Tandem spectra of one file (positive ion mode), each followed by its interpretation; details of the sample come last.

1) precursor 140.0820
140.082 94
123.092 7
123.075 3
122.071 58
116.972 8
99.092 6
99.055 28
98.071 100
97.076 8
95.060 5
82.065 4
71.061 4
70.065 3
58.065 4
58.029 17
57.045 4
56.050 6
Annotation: Ion formula C6H10N3O+; adduct and structure open. RT = 10.6 min.
Peak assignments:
- 140.082 C6H10N3O+ (precursor)
- 122.071 C6H8N3+ (loss of H2O)
- 99.055 C4H7N2O+ (loss of C2H3N)
- 98.071 C4H8N3+ (loss of C2H2O)
- 97.076 C5H9N2+ (loss of HNCO)
- 95.060 C5H7N2+ (loss of CH3NO)
- 82.065 C5H8N+ (loss of CH2N2O)
- 58.065 C3H8N+ (loss of C3H2N2O)
- 58.029 C2H4NO+ (loss of C4H6N2)
- 56.050 C3H6N+ (loss of C3H4N2O)

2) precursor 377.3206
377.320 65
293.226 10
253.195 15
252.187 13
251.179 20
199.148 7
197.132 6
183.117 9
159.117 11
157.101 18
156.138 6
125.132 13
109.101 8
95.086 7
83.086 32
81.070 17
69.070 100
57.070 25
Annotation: Ion formula C28H41+; adduct and structure open. Class: Steroids and steroid derivatives. RT = 10.3 min.
Peak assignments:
- 377.320 C28H41+ (precursor)
- 293.226 C22H29+ (loss of C6H12)
- 253.195 C19H25+
- 252.187 C19H24+•
- 251.179 C19H23+
- 199.148 C15H19+
- 197.132 C15H17+
- 183.117 C14H15+
- 159.117 C12H15+
- 157.101 C12H13+
- 125.132 C9H17+
- 109.101 C8H13+
- 95.086 C7H11+
- 83.086 C6H11+
- 81.070 C6H9+
- 69.070 C5H9+
- 57.070 C4H9+

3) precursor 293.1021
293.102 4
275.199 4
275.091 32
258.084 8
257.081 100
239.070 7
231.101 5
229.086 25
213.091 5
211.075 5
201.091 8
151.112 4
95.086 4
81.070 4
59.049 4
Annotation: Level 3: C15H16O6 | [M+H]+ | Altenuene or isomer | COc1cc(O)c2c(c1)C1=CC(O)C(O)CC1(C)OC2=O. Belongs to Organoheterocyclic compounds / Benzopyrans. RT = 10.3 min.
Peak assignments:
- 293.102 C15H17O6+ (precursor)
- 275.091 C15H15O5+ (loss of H2O)
- 257.081 C15H13O4+ (loss of 2 H2O)
- 239.070 C15H11O3+ (loss of 3 H2O)
- 231.101 C14H15O3+ (loss of CH2O3)
- 229.086 C14H13O3+ (loss of CH2O2 + H2O)
- 213.091 C14H13O2+ (loss of CH4O4)
- 211.075 C14H11O2+ (loss of CH6O4)
- 201.091 C13H13O2+ (loss of C2H4O4)

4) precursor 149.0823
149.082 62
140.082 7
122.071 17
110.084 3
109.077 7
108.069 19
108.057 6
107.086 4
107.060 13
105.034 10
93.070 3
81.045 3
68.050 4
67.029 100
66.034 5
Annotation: Ion formula C7H9N4+; adduct and structure open. RT = 10.6 min.
Peak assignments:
- 149.082 C7H9N4+ (precursor)
- 122.071 C6H8N3+ (loss of HCN)
- 109.077 C6H9N2+ (loss of CN2)
- 108.069 C6H8N2+•
- 107.060 C6H7N2+ (loss of CH2N2)
- 68.050 C4H6N+ (loss of C3H3N3)
- 67.029 C3H3N2+ (loss of C4H6N2)
- 66.034 C4H4N+ (loss of C3H5N3)

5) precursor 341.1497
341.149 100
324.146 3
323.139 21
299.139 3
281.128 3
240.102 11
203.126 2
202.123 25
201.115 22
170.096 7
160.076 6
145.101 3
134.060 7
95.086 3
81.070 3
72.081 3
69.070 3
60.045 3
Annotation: C19H21N2O4+; most likely C19H20N2O4 as [M+H]+. No structure assigned. RT = 10.3 min.
Structure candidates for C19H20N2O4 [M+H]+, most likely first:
- CC(=O)C1=C(O)C2C3C(=O)c4c(N)cccc4CC3C(C)(C)N2C1=O (in silico): 22%
- something else: 78%
Peak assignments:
- 341.149 C19H21N2O4+ (precursor)
- 323.139 C19H19N2O3+ (loss of H2O)
- 299.139 C17H19N2O3+ (loss of C2H2O)
- 281.128 C17H17N2O2+ (loss of C2H4O2)
- 240.102 C15H14NO2+
- 202.123 C13H16NO+
- 201.115 C13H15NO+•
- 170.096 C12H12N+
- 160.076 C10H10NO+
- 145.101 C11H13+
- 134.060 C8H8NO+
- 95.086 C7H11+
- 81.070 C6H9+
- 72.081 C4H10N+
- 69.070 C5H9+
- 60.045 C2H6NO+

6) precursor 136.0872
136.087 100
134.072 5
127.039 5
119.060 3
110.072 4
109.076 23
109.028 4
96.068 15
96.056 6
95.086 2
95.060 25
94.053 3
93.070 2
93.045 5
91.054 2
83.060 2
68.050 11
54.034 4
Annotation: Ion formula C7H10N3+; adduct and structure open. RT = 10.6 min.
Peak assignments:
- 136.087 C7H10N3+ (precursor)
- 119.060 C7H7N2+ (loss of NH3)
- 110.072 C5H8N3+ (loss of C2H2)
- 109.076 C6H9N2+ (loss of HCN)
- 96.056 C4H6N3+ (loss of C3H4)
- 95.060 C5H7N2+ (loss of C2H3N)
- 94.053 C5H6N2+•
- 93.045 C5H5N2+ (loss of C2H5N)
- 83.060 C4H7N2+ (loss of C3H3N)
- 68.050 C4H6N+ (loss of C3H4N2)
- 54.034 C3H4N+ (loss of C4H6N2)

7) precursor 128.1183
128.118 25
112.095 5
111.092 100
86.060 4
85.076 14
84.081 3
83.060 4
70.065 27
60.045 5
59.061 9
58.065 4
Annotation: Ion formula C6H14N3+; adduct and structure open. RT = 10.3 min.
Structure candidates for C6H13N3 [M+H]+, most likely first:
- 2-(2-methyl-4,5-dihydroimidazol-1-yl)ethanamine, CC1=NCCN1CCN: 10%
- something else: 90%
Peak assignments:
- 128.118 C6H14N3+ (precursor)
- 111.092 C6H11N2+ (loss of NH3)
- 85.076 C4H9N2+ (loss of C2H5N)
- 83.060 C4H7N2+ (loss of C2H7N)
- 70.065 C4H8N+ (loss of C2H6N2)
- 59.061 C2H7N2+ (loss of C4H7N)
- 58.065 C3H8N+ (loss of C3H6N2)

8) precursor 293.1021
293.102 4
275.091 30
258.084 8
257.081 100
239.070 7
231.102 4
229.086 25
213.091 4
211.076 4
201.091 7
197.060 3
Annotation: Putatively Altenuene (C15H16O6, [M+H]+): COc1cc(O)c2c(c1)C1=CC(O)C(O)CC1(C)OC2=O. Compound class: Benzopyrans. RT = 10.5 min.
Peak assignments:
- 293.102 C15H17O6+ (precursor)
- 275.091 C15H15O5+ (loss of H2O)
- 257.081 C15H13O4+ (loss of 2 H2O)
- 239.070 C15H11O3+ (loss of 3 H2O)
- 231.102 C14H15O3+ (loss of CH2O3)
- 229.086 C14H13O3+ (loss of CH2O2 + H2O)
- 213.091 C14H13O2+ (loss of CH4O4)
- 211.076 C14H11O2+ (loss of CH6O4)
- 201.091 C13H13O2+ (loss of C2H4O4)
- 197.060 C13H9O2+ (loss of C2H8O4)

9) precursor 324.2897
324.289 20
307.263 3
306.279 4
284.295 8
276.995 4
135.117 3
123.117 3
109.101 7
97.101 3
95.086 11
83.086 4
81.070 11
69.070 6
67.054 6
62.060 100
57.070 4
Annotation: Lipid NAE 18:2 (C20H37NO2, [M+H]+); chains and positions are not fixed. RT = 10.3 min.
Peak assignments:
- 324.289 C20H38NO2+ (precursor)
- 109.101 C8H13+
- 95.086 C7H11+
- 83.086 C6H11+
- 81.070 C6H9+
- 69.070 C5H9+
- 67.054 C5H7+
- 62.060 C2H8NO+

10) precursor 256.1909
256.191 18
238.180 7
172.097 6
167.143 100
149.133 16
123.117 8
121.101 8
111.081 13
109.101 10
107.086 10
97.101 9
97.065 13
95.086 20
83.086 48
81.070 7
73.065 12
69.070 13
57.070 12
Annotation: Ion formula C14H26NO3+; adduct and structure open. RT = 10.6 min.
Peak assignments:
- 256.191 C14H26NO3+ (precursor)
- 238.180 C14H24NO2+ (loss of H2O)
- 172.097 C8H14NO3+ (loss of C6H12)
- 167.143 C11H19O+ (loss of C3H7NO2)
- 149.133 C11H17+
- 111.081 C7H11O+
- 109.101 C8H13+
- 107.086 C8H11+
- 97.101 C7H13+
- 97.065 C6H9O+
- 95.086 C7H11+
- 83.086 C6H11+
- 81.070 C6H9+
- 73.065 C4H9O+
- 69.070 C5H9+
- 57.070 C4H9+

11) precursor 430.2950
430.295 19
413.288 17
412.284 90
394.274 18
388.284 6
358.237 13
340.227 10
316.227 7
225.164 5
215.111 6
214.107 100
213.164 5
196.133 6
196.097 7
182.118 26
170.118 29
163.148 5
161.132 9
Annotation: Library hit: CCC(C)c1c(O)c(C(=O)C2C3C(C)CC(C)CC3C=CC2C2(C)OC2C)c(O)n1C; C26H39NO4; [M+H]+. RT = 10.4 min.
Peak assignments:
- 430.295 C26H40NO4+ (precursor)
- 412.284 C26H38NO3+ (loss of H2O)
- 394.274 C26H36NO2+ (loss of 2 H2O)
- 388.284 C24H38NO3+ (loss of C2H2O)
- 358.237 C22H32NO3+ from *C1C=CC2CC(C)CC(C)C2C1C(=O)c1c(O)c(C(C)CC)n(C)c1O
- 340.227 C22H30NO2+ (loss of C4H10O2)
- 316.227 C20H30NO2+
- 225.164 C17H21+
- 214.107 C10H16NO4+
- 213.164 C16H21+
- 196.133 C11H18NO2+
- 196.097 C10H14NO3+ from *C(=O)c1c(O)c(C(C)CC)n(C)c1O
- 182.118 C10H16NO2+
- 170.118 C9H16NO2+ from *c1c(O)c(C(C)CC)n(C)c1O
- 163.148 C12H19+
- 161.132 C12H17+

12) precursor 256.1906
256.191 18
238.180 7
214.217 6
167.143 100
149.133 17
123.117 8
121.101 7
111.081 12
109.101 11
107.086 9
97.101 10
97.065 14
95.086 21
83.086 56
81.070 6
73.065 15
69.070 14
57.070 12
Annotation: Ion formula C14H26NO3+; adduct and structure open. RT = 10.4 min.
Peak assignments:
- 256.191 C14H26NO3+ (precursor)
- 238.180 C14H24NO2+ (loss of H2O)
- 167.143 C11H19O+ (loss of C3H7NO2)
- 149.133 C11H17+
- 111.081 C7H11O+
- 109.101 C8H13+
- 107.086 C8H11+
- 97.101 C7H13+
- 97.065 C6H9O+
- 95.086 C7H11+
- 83.086 C6H11+
- 81.070 C6H9+
- 73.065 C4H9O+
- 69.070 C5H9+
- 57.070 C4H9+

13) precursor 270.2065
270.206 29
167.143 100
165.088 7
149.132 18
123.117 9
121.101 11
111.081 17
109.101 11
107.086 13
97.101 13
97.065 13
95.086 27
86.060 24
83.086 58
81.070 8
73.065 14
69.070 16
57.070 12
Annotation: Ion formula C15H28NO3+; adduct and structure open. RT = 10.5 min.
Peak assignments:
- 270.206 C15H28NO3+ (precursor)
- 167.143 C11H19O+
- 149.132 C11H17+
- 111.081 C7H11O+
- 109.101 C8H13+
- 107.086 C8H11+
- 97.101 C7H13+
- 97.065 C6H9O+
- 95.086 C7H11+
- 86.060 C4H8NO+
- 83.086 C6H11+
- 81.070 C6H9+
- 73.065 C4H9O+
- 69.070 C5H9+
- 57.070 C4H9+

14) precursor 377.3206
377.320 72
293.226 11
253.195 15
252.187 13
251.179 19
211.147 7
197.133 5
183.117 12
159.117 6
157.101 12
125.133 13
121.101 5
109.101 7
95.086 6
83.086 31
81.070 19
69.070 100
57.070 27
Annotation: Ion formula C28H41+; adduct and structure open. Class: Steroids and steroid derivatives. RT = 10.5 min.
Peak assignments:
- 377.320 C28H41+ (precursor)
- 293.226 C22H29+ (loss of C6H12)
- 253.195 C19H25+
- 252.187 C19H24+•
- 251.179 C19H23+
- 211.147 C16H19+
- 197.133 C15H17+
- 183.117 C14H15+
- 159.117 C12H15+
- 157.101 C12H13+
- 125.133 C9H17+
- 109.101 C8H13+
- 95.086 C7H11+
- 83.086 C6H11+
- 81.070 C6H9+
- 69.070 C5H9+
- 57.070 C4H9+

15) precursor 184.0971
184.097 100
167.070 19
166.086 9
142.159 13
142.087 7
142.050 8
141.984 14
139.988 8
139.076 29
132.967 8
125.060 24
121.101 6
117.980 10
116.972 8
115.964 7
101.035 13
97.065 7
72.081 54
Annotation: Ion formula C9H14NO3+; adduct and structure open. RT = 10.6 min.
Peak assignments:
- 184.097 C9H14NO3+ (precursor)
- 167.070 C9H11O3+ (loss of NH3)
- 166.086 C9H12NO2+ (loss of H2O)
- 142.087 C7H12NO2+ (loss of C2H2O)
- 142.050 C6H8NO3+ (loss of C3H6)
- 139.076 C8H11O2+ (loss of CH3NO)
- 125.060 C7H9O2+ (loss of C2H5NO)
- 97.065 C6H9O+ (loss of C3H5NO2)
- 72.081 C4H10N+

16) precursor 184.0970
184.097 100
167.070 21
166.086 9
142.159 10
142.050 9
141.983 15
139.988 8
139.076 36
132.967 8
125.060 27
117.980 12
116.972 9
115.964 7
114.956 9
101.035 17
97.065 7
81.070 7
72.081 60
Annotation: Ion formula C9H14NO3+; adduct and structure open. RT = 10.4 min.
Peak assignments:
- 184.097 C9H14NO3+ (precursor)
- 167.070 C9H11O3+ (loss of NH3)
- 166.086 C9H12NO2+ (loss of H2O)
- 142.050 C6H8NO3+ (loss of C3H6)
- 139.076 C8H11O2+ (loss of CH3NO)
- 125.060 C7H9O2+ (loss of C2H5NO)
- 97.065 C6H9O+ (loss of C3H5NO2)
- 81.070 C6H9+
- 72.081 C4H10N+

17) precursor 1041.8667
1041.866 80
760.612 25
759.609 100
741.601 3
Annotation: Unassigned. RT = 10.5 min

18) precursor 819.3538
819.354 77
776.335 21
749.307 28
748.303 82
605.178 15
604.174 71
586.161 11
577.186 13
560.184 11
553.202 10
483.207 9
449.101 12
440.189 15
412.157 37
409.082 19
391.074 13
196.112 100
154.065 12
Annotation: No annotation. RT = 10.6 min

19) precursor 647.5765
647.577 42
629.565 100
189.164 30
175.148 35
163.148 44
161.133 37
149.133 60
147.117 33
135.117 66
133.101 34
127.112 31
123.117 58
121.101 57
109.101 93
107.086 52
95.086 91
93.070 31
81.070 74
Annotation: Level 4: C45H75O2+. RT = 10.6 min.
Peak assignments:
- 647.577 C45H75O2+ (precursor)
- 629.565 C45H73O+ (loss of H2O)
- 189.164 C14H21+
- 175.148 C13H19+
- 163.148 C12H19+
- 161.133 C12H17+
- 149.133 C11H17+
- 127.112 C8H15O+
- 109.101 C8H13+
- 107.086 C8H11+
- 95.086 C7H11+
- 93.070 C7H9+
- 81.070 C6H9+

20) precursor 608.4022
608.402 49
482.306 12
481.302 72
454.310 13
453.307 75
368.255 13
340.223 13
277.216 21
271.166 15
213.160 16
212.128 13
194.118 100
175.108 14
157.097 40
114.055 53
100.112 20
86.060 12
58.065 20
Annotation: C31H54N5O7+; most likely C31H53N5O7 as [M+H]+. No structure assigned. Class: Peptidomimetics. RT = 10.3 min.
Structure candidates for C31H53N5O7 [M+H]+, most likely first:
- CCC(C)C1NC(=O)C2CCCN2C(=O)C(C(C)CC)OC(=O)CCNC(=O)C(C)N(C)C(=O)C(C(C)CC)N(C)C1=O: 7%
- CCC(C)C1N=C(O)C2CCCN2C(=O)C(CC(C)C)OC(=O)CCN=C(O)C(C)N(C)C(=O)C(C(C)CC)N(C)C1=O: 6%
- something else: 87%
Peak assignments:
- 608.402 C31H54N5O7+ (precursor)
- 481.302 C24H41N4O6+
- 453.307 C23H41N4O5+
- 368.255 C19H34N3O4+
- 340.223 C17H30N3O4+
- 277.216 C18H29O2+
- 271.166 C13H23N2O4+
- 213.160 C11H21N2O2+
- 212.128 C11H18NO3+
- 194.118 C11H16NO2+
- 175.108 C7H15N2O3+
- 157.097 C7H13N2O2+
- 114.055 C5H8NO2+
- 100.112 C6H14N+
- 86.060 C4H8NO+
- 58.065 C3H8N+

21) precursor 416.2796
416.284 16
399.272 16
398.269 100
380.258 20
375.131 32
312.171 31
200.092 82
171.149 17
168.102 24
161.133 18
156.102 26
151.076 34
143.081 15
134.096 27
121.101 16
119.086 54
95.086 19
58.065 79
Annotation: C25H38NO4+; most likely C25H37NO4 as [M+H]+. No structure assigned. RT = 10.6 min.
Structure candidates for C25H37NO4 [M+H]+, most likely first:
- CC1CC(C)C2C(C=CC(C3(C)OC3C)C2C(=O)C2=C(O)C(C(C)C)N(C)C2=O)C1: 27%
- something else: 73%
Peak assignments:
- 416.284 C25H38NO4+ (precursor)
- 398.269 C25H36NO3+ (loss of H2O)
- 380.258 C25H34NO2+ (loss of 2 H2O)
- 312.171 C20H24O3+•
- 200.092 C9H14NO4+
- 168.102 C9H14NO2+
- 161.133 C12H17+
- 156.102 C8H14NO2+
- 151.076 C9H11O2+
- 134.096 C9H12N+
- 119.086 C9H11+
- 95.086 C7H11+
- 58.065 C3H8N+

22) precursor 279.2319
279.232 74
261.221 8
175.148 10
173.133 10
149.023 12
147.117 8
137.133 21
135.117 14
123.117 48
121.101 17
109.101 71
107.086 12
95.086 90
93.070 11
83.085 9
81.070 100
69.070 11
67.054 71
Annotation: Ion formula C18H31O2+; adduct and structure open. Class: Fatty Acyls. RT = 10.4 min.
Peak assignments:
- 279.232 C18H31O2+ (precursor)
- 261.221 C18H29O+ (loss of H2O)
- 175.148 C13H19+
- 137.133 C10H17+
- 109.101 C8H13+
- 107.086 C8H11+
- 95.086 C7H11+
- 93.070 C7H9+
- 83.085 C6H11+
- 81.070 C6H9+
- 69.070 C5H9+
- 67.054 C5H7+

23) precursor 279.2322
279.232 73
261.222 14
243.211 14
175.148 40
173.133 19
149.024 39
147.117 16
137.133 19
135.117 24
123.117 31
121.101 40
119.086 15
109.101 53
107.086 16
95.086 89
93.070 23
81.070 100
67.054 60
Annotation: Ion formula C18H31O2+; adduct and structure open. Class: Fatty Acyls. RT = 10.6 min.
Peak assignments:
- 279.232 C18H31O2+ (precursor)
- 261.222 C18H29O+ (loss of H2O)
- 243.211 C18H27+ (loss of 2 H2O)
- 175.148 C13H19+
- 137.133 C10H17+
- 119.086 C9H11+
- 109.101 C8H13+
- 107.086 C8H11+
- 95.086 C7H11+
- 93.070 C7H9+
- 81.070 C6H9+
- 67.054 C5H7+

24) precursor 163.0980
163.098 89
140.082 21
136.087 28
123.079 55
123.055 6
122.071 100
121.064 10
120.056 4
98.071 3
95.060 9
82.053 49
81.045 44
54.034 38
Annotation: Ion formula C8H11N4+; adduct and structure open. RT = 10.6 min.
Peak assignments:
- 163.098 C8H11N4+ (precursor)
- 136.087 C7H10N3+ (loss of HCN)
- 123.079 C6H9N3+•
- 122.071 C6H8N3+ (loss of C2H3N)
- 121.064 C6H7N3+•
- 120.056 C6H6N3+ (loss of C2H5N)
- 95.060 C5H7N2+ (loss of C3H4N2)
- 81.045 C4H5N2+ (loss of C4H6N2)
- 54.034 C3H4N+

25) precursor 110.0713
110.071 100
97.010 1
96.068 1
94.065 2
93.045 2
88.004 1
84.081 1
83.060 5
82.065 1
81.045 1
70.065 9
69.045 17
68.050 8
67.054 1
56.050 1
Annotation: Ion formula C5H8N3+; adduct and structure open. RT = 10.3 min.
Peak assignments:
- 110.071 C5H8N3+ (precursor)
- 93.045 C5H5N2+ (loss of NH3)
- 83.060 C4H7N2+ (loss of HCN)
- 81.045 C4H5N2+ (loss of CH3N)
- 70.065 C4H8N+ (loss of CN2)
- 69.045 C3H5N2+ (loss of C2H3N)
- 68.050 C4H6N+ (loss of CH2N2)
- 56.050 C3H6N+ (loss of C2H2N2)

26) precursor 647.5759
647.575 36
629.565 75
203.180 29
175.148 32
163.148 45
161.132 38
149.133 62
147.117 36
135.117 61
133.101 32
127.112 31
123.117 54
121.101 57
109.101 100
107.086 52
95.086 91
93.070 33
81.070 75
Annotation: The ion is best explained as C45H75O2+. RT = 10.4 min.
Peak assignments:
- 647.575 C45H75O2+ (precursor)
- 629.565 C45H73O+ (loss of H2O)
- 203.180 C15H23+
- 175.148 C13H19+
- 163.148 C12H19+
- 161.132 C12H17+
- 149.133 C11H17+
- 127.112 C8H15O+
- 109.101 C8H13+
- 107.086 C8H11+
- 95.086 C7H11+
- 93.070 C7H9+
- 81.070 C6H9+

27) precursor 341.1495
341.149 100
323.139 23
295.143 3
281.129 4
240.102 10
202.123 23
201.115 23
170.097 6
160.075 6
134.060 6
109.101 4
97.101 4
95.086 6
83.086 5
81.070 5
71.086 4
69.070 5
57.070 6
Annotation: C19H21N2O4+; most likely C19H20N2O4 as [M+H]+. No structure assigned. RT = 10.5 min.
Structure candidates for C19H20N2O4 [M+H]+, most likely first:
- CC(=O)C1=C(O)C2C3C(=O)c4c(N)cccc4CC3C(C)(C)N2C1=O (in silico): 22%
- something else: 78%
Peak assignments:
- 341.149 C19H21N2O4+ (precursor)
- 323.139 C19H19N2O3+ (loss of H2O)
- 295.143 C18H19N2O2+ (loss of CH2O2)
- 281.129 C17H17N2O2+ (loss of C2H4O2)
- 240.102 C15H14NO2+
- 202.123 C13H16NO+
- 201.115 C13H15NO+•
- 170.097 C12H12N+
- 160.075 C10H10NO+
- 134.060 C8H8NO+
- 109.101 C8H13+
- 97.101 C7H13+
- 95.086 C7H11+
- 83.086 C6H11+
- 81.070 C6H9+
- 71.086 C5H11+
- 69.070 C5H9+
- 57.070 C4H9+

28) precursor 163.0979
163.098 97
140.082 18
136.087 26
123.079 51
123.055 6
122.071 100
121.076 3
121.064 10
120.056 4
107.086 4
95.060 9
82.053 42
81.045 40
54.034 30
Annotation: Ion formula C8H11N4+; adduct and structure open. RT = 10.4 min.
Peak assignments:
- 163.098 C8H11N4+ (precursor)
- 136.087 C7H10N3+ (loss of HCN)
- 123.079 C6H9N3+•
- 122.071 C6H8N3+ (loss of C2H3N)
- 120.056 C6H6N3+ (loss of C2H5N)
- 95.060 C5H7N2+ (loss of C3H4N2)
- 81.045 C4H5N2+ (loss of C4H6N2)
- 54.034 C3H4N+

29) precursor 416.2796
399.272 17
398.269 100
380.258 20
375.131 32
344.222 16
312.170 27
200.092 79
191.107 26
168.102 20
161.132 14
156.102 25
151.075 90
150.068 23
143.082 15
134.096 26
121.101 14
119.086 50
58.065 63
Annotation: C25H38NO4+; most likely C25H37NO4 as [M+H]+. No structure assigned. RT = 10.4 min.
Structure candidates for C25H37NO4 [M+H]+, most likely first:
- CC1CC(C)C2C(C=CC(C3(C)OC3C)C2C(=O)C2=C(O)C(C(C)C)N(C)C2=O)C1: 36%
- something else: 64%
Peak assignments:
- 398.269 C25H36NO3+ (loss of H2O)
- 380.258 C25H34NO2+ (loss of 2 H2O)
- 344.222 C21H30NO3+ (loss of C4H8O)
- 200.092 C9H14NO4+
- 191.107 C12H15O2+
- 168.102 C9H14NO2+
- 161.132 C12H17+
- 156.102 C8H14NO2+
- 151.075 C9H11O2+
- 150.068 C9H10O2+•
- 134.096 C9H12N+
- 119.086 C9H11+
- 58.065 C3H8N+

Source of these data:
Species: Alternaria
Acquired on: Q Exactive
Preparation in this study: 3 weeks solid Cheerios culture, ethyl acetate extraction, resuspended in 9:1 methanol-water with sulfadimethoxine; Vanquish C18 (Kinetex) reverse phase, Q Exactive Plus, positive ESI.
Time: 3 weeks
Material: fungal culture extract
Extract: ethyl acetate
Method: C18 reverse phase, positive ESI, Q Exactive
Title: Chemical and Genetic Fungal Diversity
Tags: LCMS, ALTERNARIA
Accession: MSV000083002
